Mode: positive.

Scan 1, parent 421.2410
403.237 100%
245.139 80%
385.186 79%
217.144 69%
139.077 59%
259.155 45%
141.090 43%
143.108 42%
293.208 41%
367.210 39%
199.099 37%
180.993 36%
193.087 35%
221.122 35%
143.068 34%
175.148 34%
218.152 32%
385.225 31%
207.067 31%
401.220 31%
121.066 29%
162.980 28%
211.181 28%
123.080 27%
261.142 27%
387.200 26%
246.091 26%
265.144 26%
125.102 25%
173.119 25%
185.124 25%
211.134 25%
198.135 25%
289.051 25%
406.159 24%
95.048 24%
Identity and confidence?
No annotation. tR 219 s.

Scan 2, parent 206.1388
189.113 100% C9H17O4+ (NH3 lost)
171.102 54% C9H15O3+ (H2O + NH3 lost)
125.095 28% C8H13O+ (CH7NO3 lost)
173.058 16%
190.116 13%
206.138 12% C9H20NO4+ precursor
97.101 11% C7H13+
99.078 11%
153.090 11%
165.978 9%
143.109 9%
147.095 9%
191.125 9%
120.055 8%
176.061 8%
160.994 7%
89.047 7%
127.052 7%
196.089 7%
107.068 7%
172.132 7%
99.092 7%
107.092 7%
182.072 7%
133.084 6%
172.103 6%
139.048 6%
191.213 6%
170.091 6%
190.087 6%
148.114 6%
146.068 6%
149.110 6%
121.061 5%
170.145 5%
178.121 5%
Annotation?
The ion is C9H20NO4+. tR 192 s.
Chance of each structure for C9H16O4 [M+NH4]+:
Azelaic acid, O=C(O)CCCCCCCC(=O)O 30%
other 70%

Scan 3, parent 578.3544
227.127 100% C12H19O4+
373.221 100% C19H33O7+
543.317 87% C28H47O10+ (H2O + NH3 lost)
337.105 56%
561.325 48% C28H49O11+ (NH3 lost)
544.320 46%
387.238 46% C20H35O7+
525.309 38% C28H45O9+ (2 H2O + NH3 lost)
245.136 33%
171.102 32% C9H15O3+
189.111 32%
415.230 32% C21H35O8+
213.118 30%
355.211 30% C19H31O6+
369.228 30% C20H33O6+
578.355 29% C28H52NO11+ precursor
401.216 28% C20H33O8+
125.095 24% C8H13O+
388.228 24%
521.319 23%
123.079 23%
157.086 22% C8H13O3+
374.232 22%
267.154 22%
563.346 21%
338.112 21%
527.306 21% C27H45NO9+•
322.174 19%
575.328 19%
526.309 19%
389.225 18%
231.123 18% C11H19O5+
557.304 18%
261.113 17% C15H17O4+
541.298 17%
228.128 17%
What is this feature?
The ion is C28H52NO11+. tR 304 s.

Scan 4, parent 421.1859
149.060 100% C9H9O2+
211.098 71% C11H15O4+
105.034 21% C7H5O+
212.100 9%
150.064 9%
What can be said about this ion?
The ion is C22H29O8+. tR 199 s.

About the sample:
Source: Homo sapiens
Acquired on: maXis
Preparation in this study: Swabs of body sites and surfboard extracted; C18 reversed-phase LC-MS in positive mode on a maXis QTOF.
Study design: Skin and surface swab metabolomics of surfers sampled, covering body sites and the surfboard. The design compares body site and surfboard across volunteers.
Method: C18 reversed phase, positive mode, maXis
Material: skin swab: Chest
Study: Surferbiome Ireland
MassIVE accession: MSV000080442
